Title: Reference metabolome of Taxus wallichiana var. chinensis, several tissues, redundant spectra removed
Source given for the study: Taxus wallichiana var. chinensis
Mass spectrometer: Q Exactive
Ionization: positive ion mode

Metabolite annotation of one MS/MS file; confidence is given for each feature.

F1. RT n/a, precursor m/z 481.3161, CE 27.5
69.071; 37 [C5H9+] / 81.071; 36 [C6H9+] / 93.070; 9 [C7H9+] / 97.065; 15 [C6H9O+] / 99.081; 10 [C6H11O+] / 107.086; 24 [C8H11+] / 123.081; 13 [C8H11O+] / 125.096; 14 [C8H13O+] / 131.085; 5 [C10H11+] / 145.101; 10 [C11H13+] / 147.116; 5 [C11H15+] / 165.127; 46 [C11H17O+] / 173.096; 16 [C12H13O+] / 187.112; 6 / 191.106; 5 [C12H15O2+] / 265.159; 10 / 303.196; 9 [C19H27O3+] / 371.222; 50 / 427.284; 27 [C27H39O4+ loss of 3 H2O] / 445.295; 100 [C27H41O5+ loss of 2 H2O] / 463.303; 26 / 481.317; 10 [C27H45O7+ (precursor)]
ID: Ecdysterone, C27H44O7, [M+H]+, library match (level 2). SMILES CC(C)(O)CCC(O)C(C)(O)C1CCC2(O)C3=CC(=O)C4CC(O)C(O)CC4(C)C3CCC12C Alternative with the same formula: CC(C)(O)CCC(O)C(C)(O)C1CCC2(O)C3=C(CCC12C)C1(C)CC(O)C(O)CC1C(=O)C3. (Lipids and lipid-like molecules / Steroids and steroid derivatives)

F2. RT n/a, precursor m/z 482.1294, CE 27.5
123.044; 100 [C7H7O2+] / 139.039; 8 [C7H7O3+] / 163.039; 8 [C9H7O3+] / 165.018; 38 [C8H5O4+] / 183.028; 11 / 191.034; 11 [C10H7O4+] / 205.013; 13 / 205.050; 15 [C11H9O4+] / 207.029; 9 [C10H7O5+] / 221.045; 9 [C11H9O5+] / 223.024; 11 [C10H7O6+] / 233.044; 32 [C12H9O5+] / 249.040; 18 [C12H9O6+] / 261.039; 17 [C13H9O6+] / 267.050; 15 [C12H11O7+] / 277.034; 15 [C13H9O7+] / 295.045; 16 [C13H11O8+] / 297.061; 9 [C13H13O8+] / 313.055; 73 [C13H13O9+] / 447.092; 29 [C21H19O11+ loss of H2O + NH3] / 465.103; 28 [C21H21O12+ loss of NH3] / 482.127; 13 [C21H24NO12+ (precursor)]
ID: Likely formula C21H20O12 ([M+NH4]+, ion C21H24NO12+). Class: Flavonoids. Estimated probability 0.94.

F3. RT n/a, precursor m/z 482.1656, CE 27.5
69.034; 10 [C4H5O+] / 78.034; 7 [C5H4N+] / 81.034; 29 [C5H5O+] / 85.029; 12 [C4H5O2+] / 97.029; 9 [C5H5O2+] / 99.045; 4 [C5H7O2+] / 106.029; 85 [C6H4NO+] / 109.029; 25 [C6H5O2+] / 124.039; 100 [C6H6NO2+] / 127.039; 10 [C6H7O3+] / 137.060; 11 [C8H9O2+] / 147.044; 5 [C9H7O2+] / 179.070; 3 / 250.071; 24 [C12H12NO5+] / 268.081; 37 [C12H14NO6+] / 319.044; 11 / 320.048; 23 / 434.144; 47 [C21H24NO9+ loss of CH4O2] / 464.154; 11
ID: Likely formula C22H27NO11 ([M+H]+, ion C22H28NO11+). Class: Organooxygen compounds. Estimated probability 0.98.
Candidates for C22H27NO11 [M+H]+, with the chance of each: COc1cc(C(O)C(O)CO)ccc1OC1OC(COC(=O)c2cccnc2)C(O)C(O)C1O (in silico): 0.13; none of these: 0.87

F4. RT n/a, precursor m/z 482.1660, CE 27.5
53.039; 4 / 69.034; 12 [C4H5O+] / 78.034; 8 [C5H4N+] / 81.034; 25 [C5H5O+] / 85.029; 9 [C4H5O2+] / 97.029; 7 [C5H5O2+] / 106.029; 64 [C6H4NO+] / 109.029; 15 [C6H5O2+] / 119.049; 6 [C8H7O+] / 124.039; 100 [C6H6NO2+] / 127.039; 7 [C6H7O3+] / 137.060; 7 [C8H9O2+] / 147.045; 8 [C9H7O2+] / 151.039; 4 / 152.071; 4 [C8H10NO2+] / 153.055; 20 [C8H9O3+] / 179.070; 21 [C10H11O3+] / 250.071; 19 [C12H12NO5+] / 268.081; 45 [C12H14NO6+] / 464.155; 11 [C22H26NO10+ loss of H2O] / 482.166; 48 [C22H28NO11+ (precursor)]
ID: The ion is C22H28NO11+. Class: Organooxygen compounds. Estimated probability 1.00.

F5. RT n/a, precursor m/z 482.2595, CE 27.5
57.034; 4 / 69.034; 22 [C4H5O+] / 79.055; 14 [C6H7+] / 85.029; 29 [C4H5O2+] / 87.045; 21 [C4H7O2+] / 93.070; 31 [C7H9+] / 97.029; 24 [C5H5O2+] / 107.086; 27 [C8H11+] / 115.039; 29 [C5H7O3+] / 123.044; 3 / 129.055; 4 [C6H9O3+] / 133.050; 19 [C5H9O4+] / 133.101; 4 [C10H13+] / 135.117; 100 [C10H15+] / 145.050; 4 / 259.081; 3 / 267.160; 9 / 295.102; 4 [C11H19O9+]
ID: Likely formula C21H36O11 ([M+NH4]+, ion C21H40NO11+). Class: Prenol lipids. Estimated probability 0.96.

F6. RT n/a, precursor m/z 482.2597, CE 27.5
57.034; 8 [C3H5O+] / 69.034; 25 [C4H5O+] / 85.029; 18 [C4H5O2+] / 87.045; 29 [C4H7O2+] / 93.070; 21 [C7H9+] / 95.086; 13 [C7H11+] / 97.029; 26 [C5H5O2+] / 107.086; 47 [C8H11+] / 115.039; 33 [C5H7O3+] / 133.050; 24 [C5H9O4+] / 135.117; 100 [C10H15+] / 153.127; 72 [C10H17O+] / 171.138; 59 [C10H19O2+] / 303.180; 3 / 333.191; 33
ID: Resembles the [M+NH4]+ spectrum of a known compound (CC(O)C=CC1C(C)CC(OC2OC(COC3OCC(O)(CO)C3O)C(O)C(O)C2O)CC1(C)C, m/z 524.3065); the precursor differs by -C3H6. Likely C21H36O11, observed as [M+NH4]+. The link is tentative.

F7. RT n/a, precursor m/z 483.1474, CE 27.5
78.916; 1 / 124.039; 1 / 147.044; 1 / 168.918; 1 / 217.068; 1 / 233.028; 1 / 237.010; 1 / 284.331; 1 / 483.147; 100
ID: No confident match or formula.

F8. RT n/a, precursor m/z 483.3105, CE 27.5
81.071; 19 [C6H9+] / 95.086; 30 [C7H11+] / 105.070; 9 [C8H9+] / 109.065; 7 [C7H9O+] / 109.102; 9 [C8H13+] / 121.102; 6 [C9H13+] / 123.080; 38 [C8H11O+] / 123.117; 23 [C9H15+] / 131.086; 7 [C10H11+] / 135.080; 10 [C9H11O+] / 145.101; 11 [C11H13+] / 147.080; 6 [C10H11O+] / 147.117; 11 [C11H15+] / 173.132; 6 [C13H17+] / 187.149; 44 [C14H19+] / 203.143; 18 [C14H19O+] / 205.159; 59 [C14H21O+] / 215.143; 24 [C15H19O+] / 233.153; 61 [C15H21O2+] / 311.164; 8 [C20H23O3+] / 465.301; 86 [C30H41O4+ loss of H2O] / 483.310; 100 [C30H43O5+ (precursor)]
ID: The ion is C30H43O5+. Class: Prenol lipids. Estimated probability 1.00.

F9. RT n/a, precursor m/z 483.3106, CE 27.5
69.071; 8 [C5H9+] / 81.070; 8 [C6H9+] / 95.086; 14 [C7H11+] / 105.070; 7 [C8H9+] / 109.102; 21 [C8H13+] / 131.085; 7 [C10H11+] / 145.101; 14 [C11H13+] / 147.117; 7 [C11H15+] / 159.080; 7 [C11H11O+] / 175.149; 8 [C13H19+] / 177.164; 8 [C13H21+] / 187.148; 33 [C14H19+] / 197.132; 21 [C15H17+] / 201.127; 9 [C14H17O+] / 203.143; 19 [C14H19O+] / 215.143; 34 [C15H19O+] / 233.154; 26 [C15H21O2+] / 259.133; 7 [C16H19O3+] / 437.306; 7 [C29H41O3+ loss of CH2O2] / 447.289; 10 [C30H39O3+ loss of 2 H2O] / 465.300; 100 [C30H41O4+ loss of H2O] / 483.310; 37 [C30H43O5+ (precursor)]
ID: The ion is C30H43O5+. Class: Prenol lipids. Estimated probability 1.00.

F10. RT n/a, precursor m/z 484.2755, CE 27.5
55.019; 4 [C3H3O+] / 57.034; 6 [C3H5O+] / 61.029; 3 / 69.034; 27 [C4H5O+] / 73.029; 37 [C3H5O2+] / 81.071; 98 [C6H9+] / 85.029; 75 [C4H5O2+] / 95.086; 14 [C7H11+] / 97.029; 58 [C5H5O2+] / 109.029; 6 [C6H5O2+] / 115.039; 27 [C5H7O3+] / 127.039; 36 [C6H7O3+] / 133.049; 38 [C5H9O4+] / 137.133; 100 [C10H17+] / 145.050; 36 [C6H9O4+] / 163.060; 16 [C6H11O5+] / 223.060; 5 [C11H11O5+] / 241.070; 11 [C11H13O6+] / 259.081; 34 [C11H15O7+] / 295.102; 69 [C11H19O9+] / 313.114; 3 / 317.195; 26
ID: Likely formula C21H38O11 ([M+NH4]+, ion C21H42NO11+). Estimated probability 0.98.

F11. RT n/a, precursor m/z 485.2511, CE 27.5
83.011; 1 [C2H4NaO2+] / 93.070; 1 [C7H9+] / 105.070; 3 [C8H9+] / 107.086; 1 [C8H11+] / 119.086; 3 [C9H11+] / 121.101; 3 [C9H13+] / 131.085; 1 [C10H11+] / 133.101; 4 [C10H13+] / 135.081; 3 [C9H11O+] / 143.086; 4 [C11H11+] / 145.102; 4 [C11H13+] / 157.101; 1 [C12H13+] / 159.117; 1 [C12H15+] / 161.096; 1 [C11H13O+] / 183.118; 1 [C14H15+] / 195.117; 1 [C15H15+] / 197.133; 1 [C15H17+] / 305.186; 5 / 365.208; 12 [C22H30NaO3+] / 383.220; 7 [C22H32NaO4+] / 425.228; 7 / 485.251; 100 [C26H38NaO7+ (precursor)]
ID: Likely formula C26H38O7 ([M+Na]+, ion C26H38NaO7+). Estimated probability 0.98.
Candidates for C26H38O7 [M+Na]+, with the chance of each: C=C1C(OC(C)=O)CCC2(C)CC(OC(C)=O)C3=C(C)CC(O)C(C(OC(C)=O)C12)C3(C)C: 0.06; C=C1C(OC(C)=O)C(O)CC2(C)CC(OC(C)=O)C3=C(C)CC(OC(C)=O)C(CC12)C3(C)C: 0.05; C=C1C2CC(O)C3C4(C)CCC(OC(C)=O)C(C)(C)C4CC(OC(C)=O)C3(C2)C1OC(C)=O: 0.05; CC(=O)OC1CC2CC3(C(=O)C2C)C(OC(C)=O)CC2C(C)(C)C(OC(C)=O)CCC2(C)C13: 0.04; CC(=O)OC1CC2CC3C4COC4CC(OC(C)=O)C3(C)CC(OC(C)=O)C(=C1C)C2(C)C: 0.04; none of these: 0.76

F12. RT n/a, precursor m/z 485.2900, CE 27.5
55.055; 15 [C4H7+] / 93.070; 11 [C7H9+] / 97.102; 23 [C7H13+] / 107.086; 24 [C8H11+] / 109.102; 68 [C8H13+] / 119.086; 12 [C9H11+] / 125.096; 32 [C8H13O+] / 127.112; 16 [C8H15O+] / 135.117; 54 [C10H15+] / 151.039; 26 [C8H7O3+] / 153.127; 30 [C10H17O+] / 159.080; 22 [C11H11O+] / 161.060; 13 [C10H9O2+] / 161.096; 32 [C11H13O+] / 163.112; 14 [C11H15O+] / 171.138; 16 [C10H19O2+] / 187.075; 47 [C12H11O2+] / 189.127; 57 [C13H17O+] / 217.122; 41 [C14H17O2+] / 245.119; 21 / 343.227; 100 [C22H31O3+] / 485.290; 55 [C29H41O6+ (precursor)]
ID: The ion is C29H41O6+. Estimated probability 0.92.

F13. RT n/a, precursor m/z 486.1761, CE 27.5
85.065; 4 [C5H9O+] / 123.044; 14 [C7H7O2+] / 127.076; 4 / 135.044; 5 [C8H7O2+] / 147.044; 8 [C9H7O2+] / 151.039; 4 [C8H7O3+] / 163.039; 40 [C9H7O3+] / 165.055; 4 [C9H9O3+] / 203.071; 7 [C12H11O3+] / 273.076; 100 [C15H13O5+] / 425.123; 13 [C23H21O8+ loss of C2H7NO]
ID: Precursor ion composition C25H28NO9+; no structure assigned.

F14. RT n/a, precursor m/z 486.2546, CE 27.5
57.034; 32 [C3H5O+] / 85.029; 23 [C4H5O2+] / 97.029; 6 [C5H5O2+] / 127.039; 5 [C6H7O3+] / 127.112; 100 [C8H15O+] / 133.065; 4 / 145.049; 5 [C6H9O4+] / 145.123; 14 [C8H17O2+] / 175.075; 5 [C11H11O2+] / 195.102; 3
ID: Likely formula C20H36O12 ([M+NH4]+, ion C20H40NO12+). Class: Fatty Acyls. Estimated probability 0.95.

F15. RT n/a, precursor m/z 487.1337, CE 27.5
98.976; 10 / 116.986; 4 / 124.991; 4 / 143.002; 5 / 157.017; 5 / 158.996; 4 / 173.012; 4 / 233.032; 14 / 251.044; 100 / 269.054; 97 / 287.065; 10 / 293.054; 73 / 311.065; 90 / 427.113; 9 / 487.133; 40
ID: No annotation.

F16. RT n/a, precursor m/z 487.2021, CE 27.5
57.034; 6 [C3H5O+] / 69.034; 4 / 81.034; 11 [C5H5O+] / 85.029; 8 [C4H5O2+] / 85.065; 18 [C5H9O+] / 97.029; 6 [C5H5O2+] / 103.076; 100 [C5H11O2+] / 109.029; 13 [C6H5O2+] / 113.060; 4 [C6H9O2+] / 127.039; 7 [C6H7O3+] / 149.081; 14 [C6H13O4+] / 195.086; 5 [C7H15O6+]
ID: The ion is C19H35O14+. Estimated probability 0.99.

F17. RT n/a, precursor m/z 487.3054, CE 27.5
93.070; 31 [C7H9+] / 95.086; 31 [C7H11+] / 105.071; 22 [C8H9+] / 107.086; 27 [C8H11+] / 119.085; 36 [C9H11+] / 121.101; 28 [C9H13+] / 131.086; 26 [C10H11+] / 133.101; 35 [C10H13+] / 135.080; 23 [C9H11O+] / 145.101; 35 [C11H13+] / 157.101; 20 [C12H13+] / 159.117; 18 [C12H15+] / 161.096; 31 [C11H13O+] / 169.101; 21 [C13H13+] / 171.117; 24 [C13H15+] / 181.102; 21 [C14H13+] / 195.117; 22 [C15H15+] / 209.132; 35 [C16H17+] / 223.148; 36 [C17H19+] / 265.195; 100 [C20H25+] / 283.205; 30 [C20H27O+] / 325.216; 58 [C22H29O2+]
ID: The ion is C29H43O6+. Estimated probability 0.98.
Candidates, with the chance of each: Hongdoushan A, C=C1C(OC(C)=O)CCC2(C)CC(O)C3=C(C)CC(OC(=O)C(C)CC)C(C(OC(C)=O)C12)C3(C)C as [M+H-H2O]+: 0.10; C=C1C(OC(C)=O)CCC2(C)C1CC1C(OC(=O)C(C)CC)CC(C)=C(C(OC(C)=O)C2O)C1(C)C as [M+H-H2O]+: 0.05; C=C1C(OC(C)=O)C(O)CC2(C)CC(OC(C)=O)C3=C(C)CC(OC(=O)C(C)CC)C(CC12)C3(C)C as [M+H-H2O]+: 0.05; C=C1C(OC(C)=O)CCC2(C)C=CC3=C(C)CC(OC(=O)C(C)CC)C(C(OC(C)=O)C12)C3(C)C as [M+H]+ (in silico): 0.04; C=C1C(OC(C)=O)CC(O)C2(C)CC(OC(C)=O)C3=C(C)CC(OC(=O)C(C)CC)C(CC12)C3(C)C as [M+H-H2O]+: 0.04; none of these: 0.72

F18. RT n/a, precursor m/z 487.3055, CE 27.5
55.055; 5 [C4H7+] / 57.034; 5 [C3H5O+] / 57.071; 40 [C4H9+] / 67.055; 13 [C5H7+] / 69.071; 4 / 71.050; 5 [C4H7O+] / 81.071; 11 [C6H9+] / 83.086; 12 [C6H11+] / 93.070; 4 / 95.086; 19 [C7H11+] / 109.102; 100 [C8H13+] / 119.086; 3 / 127.111; 15 [C8H15O+] / 137.132; 16 [C10H17+] / 151.039; 13 [C8H7O3+] / 161.096; 10 [C11H13O+] / 163.112; 13 [C11H15O+] / 189.090; 3 / 191.107; 11 [C12H15O2+] / 345.242; 35 [C22H33O3+] / 363.251; 17 / 487.305; 31 [C29H43O6+ (precursor)]
ID: The ion is C29H43O6+. Estimated probability 0.91.

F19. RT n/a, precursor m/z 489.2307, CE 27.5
137.059; 3 [C8H9O2+] / 203.052; 3 [C6H12NaO6+] / 275.073; 3 / 333.079; 45 [C11H18NaO10+] / 335.094; 47 [C11H20NaO10+] / 489.230; 100 [C21H38NaO11+ (precursor)]
ID: Likely formula C21H38O11 ([M+Na]+, ion C21H38NaO11+). Class: Fatty Acyls. Estimated probability 0.98.

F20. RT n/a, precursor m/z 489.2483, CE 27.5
55.055; 58 [C4H7+] / 83.050; 100 [C5H7O+] / 93.070; 47 [C7H9+] / 95.050; 36 [C6H7O+] / 95.086; 43 [C7H11+] / 105.070; 39 [C8H9+] / 121.065; 62 [C8H9O+] / 133.065; 28 [C9H9O+] / 133.101; 58 [C10H13+] / 145.101; 45 [C11H13+] / 149.060; 40 [C9H9O2+] / 169.101; 36 [C13H13+] / 171.117; 32 [C13H15+] / 177.055; 36 [C10H9O3+] / 199.112; 40 [C14H15O+] / 283.168; 43 / 301.179; 68 [C19H25O3+] / 311.163; 53 [C20H23O3+] / 329.174; 58 [C20H25O4+] / 389.196; 93 [C22H29O6+] / 471.311; 37 / 489.251; 38 [C27H37O8+ (precursor)]
ID: The ion is C27H37O8+. Estimated probability 1.00.

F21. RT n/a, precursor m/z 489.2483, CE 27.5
55.055; 29 [C4H7+] / 83.050; 92 [C5H7O+] / 93.070; 23 [C7H9+] / 95.050; 18 [C6H7O+] / 97.065; 9 [C6H9O+] / 121.065; 18 [C8H9O+] / 133.101; 26 [C10H13+] / 137.059; 35 [C8H9O2+] / 145.101; 16 [C11H13+] / 149.060; 21 [C9H9O2+] / 169.101; 16 [C13H13+] / 177.055; 16 [C10H9O3+] / 181.101; 24 [C14H13+] / 195.117; 9 [C15H15+] / 199.112; 10 [C14H15O+] / 207.117; 10 [C16H15+] / 269.152; 10 / 311.163; 17 / 329.175; 30 [C20H25O4+] / 335.129; 16 / 389.194; 36 / 489.250; 100 [C27H37O8+ (precursor)]
ID: The ion is C27H37O8+. Estimated probability 1.00.

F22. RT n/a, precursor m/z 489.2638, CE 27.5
103.055; 23 [C8H7+] / 105.070; 19 [C8H9+] / 119.086; 21 [C9H11+] / 131.049; 100 [C9H7O+] / 131.086; 14 [C10H11+] / 133.101; 17 [C10H13+] / 143.086; 20 [C11H11+] / 145.101; 16 [C11H13+] / 155.085; 15 [C12H11+] / 157.101; 16 [C12H13+] / 159.117; 10 [C12H15+] / 169.101; 21 [C13H13+] / 183.117; 40 [C14H15+] / 185.133; 12 [C14H17+] / 195.117; 10 [C15H15+] / 197.132; 15 [C15H17+] / 207.117; 10 [C16H15+] / 223.148; 13 [C17H19+] / 281.190; 50 [C20H25O+] / 299.200; 11 [C20H27O2+] / 341.212; 21 [C22H29O3+] / 489.264; 20 [C31H37O5+ (precursor)]
ID: The ion is C31H37O5+. Estimated probability 0.96.

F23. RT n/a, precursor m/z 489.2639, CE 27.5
68.071; 8 / 69.071; 16 [C5H9+] / 81.071; 10 [C6H9+] / 83.086; 7 [C6H11+] / 91.055; 7 [C7H7+] / 93.070; 9 [C7H9+] / 103.054; 11 [C8H7+] / 105.070; 15 [C8H9+] / 107.086; 14 [C8H11+] / 119.086; 9 [C9H11+] / 131.049; 100 [C9H7O+] / 131.087; 8 / 145.101; 11 [C11H13+] / 155.086; 9 [C12H11+] / 157.101; 14 [C12H13+] / 168.093; 10 / 169.101; 27 [C13H13+] / 183.117; 59 [C14H15+] / 185.132; 10 [C14H17+] / 226.939; 8 / 281.190; 35 [C20H25O+] / 341.212; 14 [C22H29O3+]
ID: The ion is C31H37O5+. Class: Prenol lipids. Estimated probability 0.96.

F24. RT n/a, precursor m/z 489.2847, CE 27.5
67.055; 12 [C5H7+] / 81.034; 52 [C5H5O+] / 81.071; 17 [C6H9+] / 93.071; 56 [C7H9+] / 95.049; 15 [C6H7O+] / 95.086; 11 [C7H11+] / 105.070; 15 [C8H9+] / 107.086; 32 [C8H11+] / 109.101; 11 [C8H13+] / 119.086; 35 [C9H11+] / 133.101; 41 [C10H13+] / 135.081; 100 [C9H11O+] / 135.117; 10 [C10H15+] / 145.101; 15 [C11H13+] / 147.117; 11 [C11H15+] / 157.101; 9 [C12H13+] / 159.117; 11 [C12H15+] / 161.096; 94 [C11H13O+] / 171.118; 8 [C13H15+] / 214.144; 7 / 265.194; 11 / 283.205; 58 [C20H27O+]
ID: The ion is C28H41O7+. Estimated probability 0.99.

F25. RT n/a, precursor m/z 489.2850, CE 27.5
69.034; 7 [C4H5O+] / 81.034; 38 [C5H5O+] / 81.071; 12 [C6H9+] / 91.055; 7 [C7H7+] / 93.070; 51 [C7H9+] / 95.050; 23 [C6H7O+] / 95.086; 15 [C7H11+] / 105.070; 21 [C8H9+] / 107.086; 39 [C8H11+] / 109.102; 18 [C8H13+] / 119.086; 28 [C9H11+] / 121.101; 12 [C9H13+] / 131.086; 7 [C10H11+] / 133.102; 48 [C10H13+] / 135.081; 100 [C9H11O+] / 143.086; 7 [C11H11+] / 145.101; 17 [C11H13+] / 157.102; 6 [C12H13+] / 159.117; 12 [C12H15+] / 161.096; 96 [C11H13O+] / 163.111; 15 [C11H15O+] / 283.206; 46 [C20H27O+]
ID: The ion is C28H41O7+. Estimated probability 0.99.
